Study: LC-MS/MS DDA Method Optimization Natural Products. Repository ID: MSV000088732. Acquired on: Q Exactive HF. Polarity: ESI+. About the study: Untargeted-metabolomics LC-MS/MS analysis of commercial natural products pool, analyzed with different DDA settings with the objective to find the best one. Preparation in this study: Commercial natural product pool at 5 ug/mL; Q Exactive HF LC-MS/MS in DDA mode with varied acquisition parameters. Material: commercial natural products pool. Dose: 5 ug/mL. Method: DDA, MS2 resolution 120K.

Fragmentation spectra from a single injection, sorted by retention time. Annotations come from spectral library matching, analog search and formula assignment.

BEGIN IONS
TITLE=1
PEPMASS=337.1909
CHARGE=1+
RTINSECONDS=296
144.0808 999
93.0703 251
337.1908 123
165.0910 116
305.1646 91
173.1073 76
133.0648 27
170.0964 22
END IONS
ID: Neutral formula C21H24N2O2 ([M+H]+); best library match Catharanthine, SMILES CCC1=CC2CN3CCc4c([nH]c5ccccc45)C(C(=O)OC)(C2)C13.
Peak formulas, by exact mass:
  93.0703 C7H9+
  133.0648 C9H9O+
  144.0808 C10H10N+
  165.0910 C10H13O2+
  173.1073 C11H13N2+
  305.1646 C20H21N2O+
  337.1908 C21H25N2O2+ (precursor)

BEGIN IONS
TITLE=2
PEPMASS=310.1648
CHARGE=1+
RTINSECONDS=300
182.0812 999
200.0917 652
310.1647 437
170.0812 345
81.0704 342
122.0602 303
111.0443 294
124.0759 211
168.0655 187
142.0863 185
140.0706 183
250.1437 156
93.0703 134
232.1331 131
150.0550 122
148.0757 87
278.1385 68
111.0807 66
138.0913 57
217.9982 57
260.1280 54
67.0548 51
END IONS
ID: Composition C16H24NO5+; not identified further. Likely class: Carboxylic acids and derivatives.
Peak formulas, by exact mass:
  67.0548 C5H7+
  81.0704 C6H9+
  93.0703 C7H9+
  111.0443 C6H7O2+
  111.0807 C7H11O+
  122.0602 C7H8NO+
  124.0759 C7H10NO+
  138.0913 C8H12NO+
  140.0706 C7H10NO2+
  142.0863 C7H12NO2+
  148.0757 C9H10NO+
  150.0550 C8H8NO2+
  168.0655 C8H10NO3+
  170.0812 C8H12NO3+
  182.0812 C9H12NO3+
  200.0917 C9H14NO4+
  232.1331 C14H18NO2+
  250.1437 C14H20NO3+
  260.1280 C15H18NO3+
  278.1385 C15H20NO4+
  310.1647 C16H24NO5+ (precursor)

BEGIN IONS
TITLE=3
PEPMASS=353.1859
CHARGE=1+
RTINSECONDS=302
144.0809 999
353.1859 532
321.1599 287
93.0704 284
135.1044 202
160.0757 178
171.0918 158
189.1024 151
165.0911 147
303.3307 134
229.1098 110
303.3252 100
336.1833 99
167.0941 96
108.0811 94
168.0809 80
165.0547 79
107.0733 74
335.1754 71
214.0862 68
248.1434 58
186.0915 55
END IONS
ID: C21H25N2O3+; most likely C21H24N2O3 as [M+H]+. No structure assigned.
Peak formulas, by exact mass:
  93.0704 C7H9+
  108.0811 C7H10N+
  135.1044 C9H13N+•
  144.0809 C10H10N+
  160.0757 C10H10NO+
  165.0547 C9H9O3+
  165.0911 C10H13O2+
  168.0809 C12H10N+
  171.0918 C11H11N2+
  186.0915 C12H12NO+
  189.1024 C11H13N2O+
  214.0862 C13H12NO2+
  229.1098 C14H15NO2+•
  248.1434 C18H18N+
  321.1599 C20H21N2O2+
  335.1754 C21H23N2O2+
  353.1859 C21H25N2O3+ (precursor)

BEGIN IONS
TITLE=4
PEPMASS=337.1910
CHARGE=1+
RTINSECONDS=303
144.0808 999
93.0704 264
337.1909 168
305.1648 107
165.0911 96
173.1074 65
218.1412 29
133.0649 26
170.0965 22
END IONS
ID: [M+H]+, C21H24N2O2, CCC1=CC2CN3CCc4c([nH]c5ccccc45)C(C(=O)OC)(C2)C13, Catharanthine [level 2].
Peak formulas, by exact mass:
  93.0704 C7H9+
  133.0649 C9H9O+
  144.0808 C10H10N+
  165.0911 C10H13O2+
  173.1074 C11H13N2+
  305.1648 C20H21N2O+
  337.1909 C21H25N2O2+ (precursor)

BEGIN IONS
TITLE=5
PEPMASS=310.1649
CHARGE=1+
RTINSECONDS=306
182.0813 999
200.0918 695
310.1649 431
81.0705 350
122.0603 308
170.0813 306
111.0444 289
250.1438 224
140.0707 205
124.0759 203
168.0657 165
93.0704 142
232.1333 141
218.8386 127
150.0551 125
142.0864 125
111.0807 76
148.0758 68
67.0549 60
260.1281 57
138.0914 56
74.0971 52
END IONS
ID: Composition C16H24NO5+; not identified further.
Peak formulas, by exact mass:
  67.0549 C5H7+
  74.0971 C4H12N+
  81.0705 C6H9+
  93.0704 C7H9+
  111.0444 C6H7O2+
  111.0807 C7H11O+
  122.0603 C7H8NO+
  124.0759 C7H10NO+
  138.0914 C8H12NO+
  140.0707 C7H10NO2+
  142.0864 C7H12NO2+
  148.0758 C9H10NO+
  150.0551 C8H8NO2+
  168.0657 C8H10NO3+
  170.0813 C8H12NO3+
  182.0813 C9H12NO3+
  200.0918 C9H14NO4+
  232.1333 C14H18NO2+
  250.1438 C14H20NO3+
  260.1281 C15H18NO3+
  310.1649 C16H24NO5+ (precursor)

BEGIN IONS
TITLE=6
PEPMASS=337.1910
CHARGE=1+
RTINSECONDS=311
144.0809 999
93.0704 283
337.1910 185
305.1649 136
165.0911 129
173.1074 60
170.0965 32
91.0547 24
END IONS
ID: [M+H]+ of Catharanthine (C21H24N2O2); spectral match. C(C)C1=CC2CN3CCc4c([nH]c5ccccc45)C(C(=O)OC)(C2)C13.
Peak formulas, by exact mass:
  91.0547 C7H7+
  93.0704 C7H9+
  144.0809 C10H10N+
  165.0911 C10H13O2+
  173.1074 C11H13N2+
  305.1649 C20H21N2O+
  337.1910 C21H25N2O2+ (precursor)

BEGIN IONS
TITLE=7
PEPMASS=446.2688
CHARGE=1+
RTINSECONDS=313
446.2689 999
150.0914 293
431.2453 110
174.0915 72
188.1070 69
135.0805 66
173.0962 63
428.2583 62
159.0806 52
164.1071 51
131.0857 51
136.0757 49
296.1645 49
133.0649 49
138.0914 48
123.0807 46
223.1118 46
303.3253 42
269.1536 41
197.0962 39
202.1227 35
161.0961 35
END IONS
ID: Best ion formula, uncertain: C29H36NO3+.
Peak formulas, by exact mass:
  123.0807 C8H11O+
  131.0857 C10H11+
  133.0649 C9H9O+
  135.0805 C9H11O+
  136.0757 C8H10NO+
  138.0914 C8H12NO+
  150.0914 C9H12NO+
  159.0806 C11H11O+
  161.0961 C11H13O+
  164.1071 C10H14NO+
  173.0962 C12H13O+
  174.0915 C11H12NO+
  188.1070 C12H14NO+
  197.0962 C14H13O+
  202.1227 C13H16NO+
  223.1118 C16H15O+
  269.1536 C18H21O2+
  296.1645 C19H22NO2+
  428.2583 C29H34NO2+
  431.2453 C28H33NO3+•
  446.2689 C29H36NO3+ (precursor)

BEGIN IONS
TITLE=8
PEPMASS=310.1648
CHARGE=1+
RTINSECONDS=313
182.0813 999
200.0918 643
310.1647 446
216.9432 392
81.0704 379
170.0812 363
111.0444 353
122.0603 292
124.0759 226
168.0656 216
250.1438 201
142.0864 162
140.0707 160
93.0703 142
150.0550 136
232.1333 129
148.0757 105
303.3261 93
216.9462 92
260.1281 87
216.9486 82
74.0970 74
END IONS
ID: Composition C16H24NO5+; not identified further. Likely class: Carboxylic acids and derivatives.
Peak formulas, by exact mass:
  74.0970 C4H12N+
  81.0704 C6H9+
  93.0703 C7H9+
  111.0444 C6H7O2+
  122.0603 C7H8NO+
  124.0759 C7H10NO+
  140.0707 C7H10NO2+
  142.0864 C7H12NO2+
  148.0757 C9H10NO+
  150.0550 C8H8NO2+
  168.0656 C8H10NO3+
  170.0812 C8H12NO3+
  182.0813 C9H12NO3+
  200.0918 C9H14NO4+
  232.1333 C14H18NO2+
  250.1438 C14H20NO3+
  260.1281 C15H18NO3+
  310.1647 C16H24NO5+ (precursor)

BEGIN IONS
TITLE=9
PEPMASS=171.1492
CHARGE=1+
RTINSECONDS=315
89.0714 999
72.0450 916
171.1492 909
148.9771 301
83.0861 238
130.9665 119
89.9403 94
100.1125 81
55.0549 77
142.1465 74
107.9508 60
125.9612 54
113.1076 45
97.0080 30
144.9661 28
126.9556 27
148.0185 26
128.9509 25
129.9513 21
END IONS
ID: C9H19N2O+; most likely C9H18N2O as [M+H]+. No structure assigned.
Chance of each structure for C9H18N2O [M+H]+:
  3-Cyclohexyl-1,1-dimethylurea, CN(C)C(=O)NC1CCCCC1 0.28
  none of these 0.72
Peak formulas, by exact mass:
  55.0549 C4H7+
  72.0450 C3H6NO+
  83.0861 C6H11+
  89.0714 C3H9N2O+
  100.1125 C6H14N+
  113.1076 C6H13N2+
  171.1492 C9H19N2O+ (precursor)

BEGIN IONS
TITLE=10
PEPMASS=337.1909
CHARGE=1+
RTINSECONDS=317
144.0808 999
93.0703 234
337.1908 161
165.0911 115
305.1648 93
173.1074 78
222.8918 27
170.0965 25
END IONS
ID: [M+H]+ of Catharanthine (C21H24N2O2); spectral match. CCC1=CC2CN3CCc4c([nH]c5ccccc45)C(C(=O)OC)(C2)C13 No standard was run, so an isomer is possible.
Peak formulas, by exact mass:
  93.0703 C7H9+
  144.0808 C10H10N+
  165.0911 C10H13O2+
  173.1074 C11H13N2+
  305.1648 C20H21N2O+
  337.1908 C21H25N2O2+ (precursor)

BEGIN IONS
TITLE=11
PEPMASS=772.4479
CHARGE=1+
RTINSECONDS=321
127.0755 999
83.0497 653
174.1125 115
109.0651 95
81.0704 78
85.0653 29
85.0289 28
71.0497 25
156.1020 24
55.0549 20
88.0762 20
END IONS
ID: Composition C39H66NO14+; not identified further.
Peak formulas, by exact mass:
  81.0704 C6H9+
  83.0497 C5H7O+
  109.0651 C7H9O+
  127.0755 C7H11O2+
  174.1125 C8H16NO3+

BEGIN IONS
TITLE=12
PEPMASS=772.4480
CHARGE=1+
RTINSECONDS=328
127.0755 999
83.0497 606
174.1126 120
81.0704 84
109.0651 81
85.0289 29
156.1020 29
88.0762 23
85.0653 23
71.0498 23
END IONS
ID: Composition C39H66NO14+; not identified further.
Peak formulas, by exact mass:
  81.0704 C6H9+
  83.0497 C5H7O+
  109.0651 C7H9O+
  127.0755 C7H11O2+
  174.1126 C8H16NO3+

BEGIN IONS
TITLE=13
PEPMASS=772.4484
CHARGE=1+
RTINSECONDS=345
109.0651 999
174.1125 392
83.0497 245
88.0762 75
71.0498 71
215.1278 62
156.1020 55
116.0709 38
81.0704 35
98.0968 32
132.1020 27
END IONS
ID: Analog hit: Turimycin H-5 | COC1C(O)CC(=O)OC(C)CC=CC=CC(O)C(C)CC(CC=O)C1OC1OC(C)C(OC2CC(C)(O)C(OC(=O)CC(C)C)C(C)O2)C(N(C)C)C1O | [M+H]+ | delta -14.0157 | -CH2. Likely C39H65NO14, observed as [M+H]+. Most simply one CH2 fewer (demethylated form or lower homolog), position undetermined.
Peak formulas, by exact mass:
  71.0498 C4H7O+
  81.0704 C6H9+
  83.0497 C5H7O+
  88.0762 C4H10NO+
  98.0968 C6H12N+
  109.0651 C7H9O+
  116.0709 C5H10NO2+
  132.1020 C6H14NO2+
  156.1020 C8H14NO2+
  174.1125 C8H16NO3+
  215.1278 C11H19O4+

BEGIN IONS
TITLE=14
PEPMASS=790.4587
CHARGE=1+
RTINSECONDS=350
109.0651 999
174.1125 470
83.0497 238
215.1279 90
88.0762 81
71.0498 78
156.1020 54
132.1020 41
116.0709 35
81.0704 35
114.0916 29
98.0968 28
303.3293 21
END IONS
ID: Composition C39H68NO15+; not identified further. Likely class: Fatty Acyls.
Peak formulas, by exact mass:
  71.0498 C4H7O+
  83.0497 C5H7O+
  88.0762 C4H10NO+
  109.0651 C7H9O+
  132.1020 C6H14NO2+
  156.1020 C8H14NO2+
  174.1125 C8H16NO3+
  215.1279 C11H19O4+

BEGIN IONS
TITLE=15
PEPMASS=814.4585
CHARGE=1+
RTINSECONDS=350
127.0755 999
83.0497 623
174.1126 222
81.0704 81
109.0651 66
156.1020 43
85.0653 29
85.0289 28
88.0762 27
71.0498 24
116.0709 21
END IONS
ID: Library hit: midecamycin; C41H67NO15; [M+H]+; CCC(=O)OC1CC(=O)OC(C)CC=CC=CC(O)C(C)CC(CC=O)C(OC2OC(C)C(OC3CC(C)(O)C(OC(=O)CC)C(C)O3)C(N(C)C)C2O)C1OC.
Peak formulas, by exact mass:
  71.0498 C4H7O+
  81.0704 C6H9+
  83.0497 C5H7O+
  85.0289 C4H5O2+
  85.0653 C5H9O+
  88.0762 C4H10NO+
  109.0651 C7H9O+
  127.0755 C7H11O2+
  156.1020 C8H14NO2+
  174.1126 C8H16NO3+

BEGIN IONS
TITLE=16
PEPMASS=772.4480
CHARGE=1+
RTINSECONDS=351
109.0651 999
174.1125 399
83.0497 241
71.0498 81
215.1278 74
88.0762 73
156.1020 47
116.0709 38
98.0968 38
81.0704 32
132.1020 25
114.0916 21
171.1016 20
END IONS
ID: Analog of Turimycin H-5 (COC1C(O)CC(=O)OC(C)CC=CC=CC(O)C(C)CC(CC=O)C1OC1OC(C)C(OC2CC(C)(O)C(OC(=O)CC(C)C)C(C)O2)C(N(C)C)C1O); mass difference -14.0157, -CH2. Likely C39H65NO14, observed as [M+H]+. Likely change: one CH2 fewer (demethylated form or lower homolog).
Peak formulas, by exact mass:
  71.0498 C4H7O+
  81.0704 C6H9+
  83.0497 C5H7O+
  88.0762 C4H10NO+
  98.0968 C6H12N+
  109.0651 C7H9O+
  114.0916 C6H12NO+
  116.0709 C5H10NO2+
  132.1020 C6H14NO2+
  156.1020 C8H14NO2+
  171.1016 C9H15O3+
  174.1125 C8H16NO3+
  215.1278 C11H19O4+

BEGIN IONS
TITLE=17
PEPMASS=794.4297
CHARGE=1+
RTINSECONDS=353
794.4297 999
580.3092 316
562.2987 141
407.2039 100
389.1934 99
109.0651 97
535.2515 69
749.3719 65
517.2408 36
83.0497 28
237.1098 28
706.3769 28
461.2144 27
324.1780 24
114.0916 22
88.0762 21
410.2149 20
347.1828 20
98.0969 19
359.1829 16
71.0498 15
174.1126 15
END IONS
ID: C39H65NNaO14+; most likely C39H65NO14 as [M+Na]+. No structure assigned.
Chance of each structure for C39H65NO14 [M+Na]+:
  Leucomycin A5, CCCC(=O)OC1C(C)OC(OC2C(C)OC(OC3C(CC=O)CC(C)C(O)C=CC=CCC(C)OC(=O)CC(O)C3OC)C(O)C2N(C)C)CC1(C)O 0.47
  CCCC(=O)OC1(C)CC(OC2C(C)OC(OC3C(CC=O)CC(C)C(O)C=CC=CCC(C)OC(=O)CC(O)C3OC)C(O)C2N(C)C)OC(C)C1O 0.03
  COC1C(O)CC(=O)OC(C)CC=CC=CC(O)C(C)CC(CC=O)C1OC1OC(C)C(OC2CC(C)(O)C(OC(=O)C(C)C)C(C)O2)C(N(C)C)C1O (in silico) 0.03
  none of these 0.47
Peak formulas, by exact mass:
  71.0498 C4H7O+
  83.0497 C5H7O+
  88.0762 C4H10NO+
  98.0969 C6H12N+
  109.0651 C7H9O+
  114.0916 C6H12NO+
  174.1126 C8H16NO3+
  237.1098 C11H18NaO4+
  324.1780 C15H27NNaO5+
  347.1828 C18H28NaO5+
  359.1829 C19H28NaO5+
  389.1934 C20H30NaO6+
  407.2039 C20H32NaO7+
  410.2149 C19H33NNaO7+
  461.2144 C23H34NaO8+
  517.2408 C26H38NaO9+
  535.2515 C26H40NaO10+
  562.2987 C28H45NNaO9+
  580.3092 C28H47NNaO10+
  706.3769 C35H57NNaO12+
  749.3719 C37H58NaO14+
  794.4297 C39H65NNaO14+ (precursor)

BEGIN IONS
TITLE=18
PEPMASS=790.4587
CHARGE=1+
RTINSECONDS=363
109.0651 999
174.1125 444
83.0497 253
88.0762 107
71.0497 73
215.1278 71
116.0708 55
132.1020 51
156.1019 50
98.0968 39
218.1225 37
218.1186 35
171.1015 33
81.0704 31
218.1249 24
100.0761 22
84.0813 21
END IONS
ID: Composition C39H68NO15+; not identified further.
Peak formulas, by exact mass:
  71.0497 C4H7O+
  83.0497 C5H7O+
  88.0762 C4H10NO+
  109.0651 C7H9O+
  116.0708 C5H10NO2+
  132.1020 C6H14NO2+
  156.1019 C8H14NO2+
  174.1125 C8H16NO3+
  215.1278 C11H19O4+

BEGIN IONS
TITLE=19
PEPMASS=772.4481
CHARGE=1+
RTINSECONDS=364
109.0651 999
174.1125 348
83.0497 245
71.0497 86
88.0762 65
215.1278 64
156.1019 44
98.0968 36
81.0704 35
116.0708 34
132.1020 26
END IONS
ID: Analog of Turimycin H-5 (COC1C(O)CC(=O)OC(C)CC=CC=CC(O)C(C)CC(CC=O)C1OC1OC(C)C(OC2CC(C)(O)C(OC(=O)CC(C)C)C(C)O2)C(N(C)C)C1O); mass difference -14.0157, -CH2. Ion C39H66NO14+, neutral C39H65NO14. Suggests one CH2 fewer (demethylated form or lower homolog).
Peak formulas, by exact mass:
  71.0497 C4H7O+
  81.0704 C6H9+
  83.0497 C5H7O+
  88.0762 C4H10NO+
  98.0968 C6H12N+
  109.0651 C7H9O+
  116.0708 C5H10NO2+
  132.1020 C6H14NO2+
  156.1019 C8H14NO2+
  174.1125 C8H16NO3+
  215.1278 C11H19O4+

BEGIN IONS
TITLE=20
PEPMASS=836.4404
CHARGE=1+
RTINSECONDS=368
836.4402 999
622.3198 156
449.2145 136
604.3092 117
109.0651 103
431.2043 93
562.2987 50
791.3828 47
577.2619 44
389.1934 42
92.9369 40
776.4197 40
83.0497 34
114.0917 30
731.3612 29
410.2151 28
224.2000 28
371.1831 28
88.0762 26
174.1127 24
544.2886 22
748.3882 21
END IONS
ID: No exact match. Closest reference: josamycin, COC1C(OC(C)=O)CC(=O)OC(C)CC=CC=CC(O)C(C)CC(CC=O)C1OC1OC(C)C(OC2CC(C)(O)C(OC(=O)CC(C)C)C(C)O2)C(N(C)C)C1O ([M+Na]+ 850.4559), shifted by -14.0157 (-CH2). Formula C41H67NO15, [M+Na]+. Likely change: one CH2 fewer (demethylated form or lower homolog). The scaffold is a hypothesis.
Peak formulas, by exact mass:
  83.0497 C5H7O+
  88.0762 C4H10NO+
  109.0651 C7H9O+
  114.0917 C6H12NO+
  174.1127 C8H16NO3+
  371.1831 C20H28NaO5+
  389.1934 C20H30NaO6+
  410.2151 C19H33NNaO7+
  431.2043 C22H32NaO7+
  449.2145 C22H34NaO8+
  544.2886 C28H43NNaO8+
  562.2987 C28H45NNaO9+
  577.2619 C28H42NaO11+
  604.3092 C30H47NNaO10+
  622.3198 C30H49NNaO11+
  731.3612 C37H56NaO13+
  748.3882 C37H59NNaO13+
  776.4197 C39H63NNaO13+
  791.3828 C39H60NaO15+
  836.4402 C41H67NNaO15+ (precursor)

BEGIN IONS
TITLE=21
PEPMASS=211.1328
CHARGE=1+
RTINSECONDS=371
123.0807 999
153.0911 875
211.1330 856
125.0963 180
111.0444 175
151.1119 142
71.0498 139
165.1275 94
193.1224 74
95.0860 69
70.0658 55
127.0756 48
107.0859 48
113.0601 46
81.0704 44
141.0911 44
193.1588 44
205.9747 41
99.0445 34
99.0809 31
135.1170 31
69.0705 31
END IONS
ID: Composition C12H19O3+; not identified further.
Peak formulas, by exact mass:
  71.0498 C4H7O+
  81.0704 C6H9+
  95.0860 C7H11+
  107.0859 C8H11+
  111.0444 C6H7O2+
  113.0601 C6H9O2+
  123.0807 C8H11O+
  125.0963 C8H13O+
  127.0756 C7H11O2+
  141.0911 C8H13O2+
  151.1119 C10H15O+
  153.0911 C9H13O2+
  165.1275 C11H17O+
  193.1224 C12H17O2+
  211.1330 C12H19O3+ (precursor)

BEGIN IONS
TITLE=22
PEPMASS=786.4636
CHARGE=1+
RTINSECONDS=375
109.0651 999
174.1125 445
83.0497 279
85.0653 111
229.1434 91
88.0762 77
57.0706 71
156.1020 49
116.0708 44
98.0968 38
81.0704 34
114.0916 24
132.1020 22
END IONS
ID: Level 2: Turimycin H-5 | C40H67NO14 | [M+H]+ | C1(OC)C(O)CC(=O)OC(C)CC=CC=CC(O)C(C)CC(CC=O)C1OC1OC(C)C(OC2CC(C)(O)C(OC(=O)CC(C)C)C(C)O2)C(N(C)C)C1O.
Peak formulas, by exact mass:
  57.0706 C4H9+
  81.0704 C6H9+
  83.0497 C5H7O+
  85.0653 C5H9O+
  88.0762 C4H10NO+
  98.0968 C6H12N+
  109.0651 C7H9O+
  114.0916 C6H12NO+
  116.0708 C5H10NO2+
  132.1020 C6H14NO2+
  156.1020 C8H14NO2+
  174.1125 C8H16NO3+
  229.1434 C12H21O4+

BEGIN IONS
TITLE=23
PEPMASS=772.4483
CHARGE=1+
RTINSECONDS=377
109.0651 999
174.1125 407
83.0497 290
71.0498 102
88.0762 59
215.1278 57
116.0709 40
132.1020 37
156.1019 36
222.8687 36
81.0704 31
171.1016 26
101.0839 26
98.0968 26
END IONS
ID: Level 3: related to the [M+H]+ ion of Turimycin H-5, COC1C(O)CC(=O)OC(C)CC=CC=CC(O)C(C)CC(CC=O)C1OC1OC(C)C(OC2CC(C)(O)C(OC(=O)CC(C)C)C(C)O2)C(N(C)C)C1O, with -CH2 (-14.0157 Da). So [M+H]+ of C39H65NO14. Reads as one CH2 fewer (demethylated form or lower homolog).
Peak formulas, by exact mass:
  71.0498 C4H7O+
  81.0704 C6H9+
  83.0497 C5H7O+
  88.0762 C4H10NO+
  98.0968 C6H12N+
  109.0651 C7H9O+
  116.0709 C5H10NO2+
  132.1020 C6H14NO2+
  156.1019 C8H14NO2+
  171.1016 C9H15O3+
  174.1125 C8H16NO3+
  215.1278 C11H19O4+

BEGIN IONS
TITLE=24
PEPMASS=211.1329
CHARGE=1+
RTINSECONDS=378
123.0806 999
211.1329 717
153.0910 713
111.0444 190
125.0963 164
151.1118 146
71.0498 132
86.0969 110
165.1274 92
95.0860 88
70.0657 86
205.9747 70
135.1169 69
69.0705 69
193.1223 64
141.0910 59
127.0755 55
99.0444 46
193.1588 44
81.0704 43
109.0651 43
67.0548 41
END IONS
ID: Precursor ion composition C12H19O3+; no structure assigned.
Peak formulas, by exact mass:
  67.0548 C5H7+
  69.0705 C5H9+
  71.0498 C4H7O+
  81.0704 C6H9+
  95.0860 C7H11+
  99.0444 C5H7O2+
  109.0651 C7H9O+
  111.0444 C6H7O2+
  123.0806 C8H11O+
  125.0963 C8H13O+
  127.0755 C7H11O2+
  135.1169 C10H15+
  141.0910 C8H13O2+
  151.1118 C10H15O+
  153.0910 C9H13O2+
  165.1274 C11H17O+
  193.1223 C12H17O2+
  211.1329 C12H19O3+ (precursor)

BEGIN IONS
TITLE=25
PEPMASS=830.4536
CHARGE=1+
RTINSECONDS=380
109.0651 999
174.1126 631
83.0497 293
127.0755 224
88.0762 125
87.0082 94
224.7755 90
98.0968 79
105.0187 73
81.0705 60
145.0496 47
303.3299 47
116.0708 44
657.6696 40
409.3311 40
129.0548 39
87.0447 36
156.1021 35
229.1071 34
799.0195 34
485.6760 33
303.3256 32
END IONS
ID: C41H68NO16+; most likely C41H67NO16 as [M+H]+. No structure assigned.
Peak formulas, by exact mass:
  81.0705 C6H9+
  83.0497 C5H7O+
  87.0082 C3H3O3+
  88.0762 C4H10NO+
  98.0968 C6H12N+
  105.0187 C3H5O4+
  109.0651 C7H9O+
  116.0708 C5H10NO2+
  127.0755 C7H11O2+
  145.0496 C6H9O4+
  174.1126 C8H16NO3+
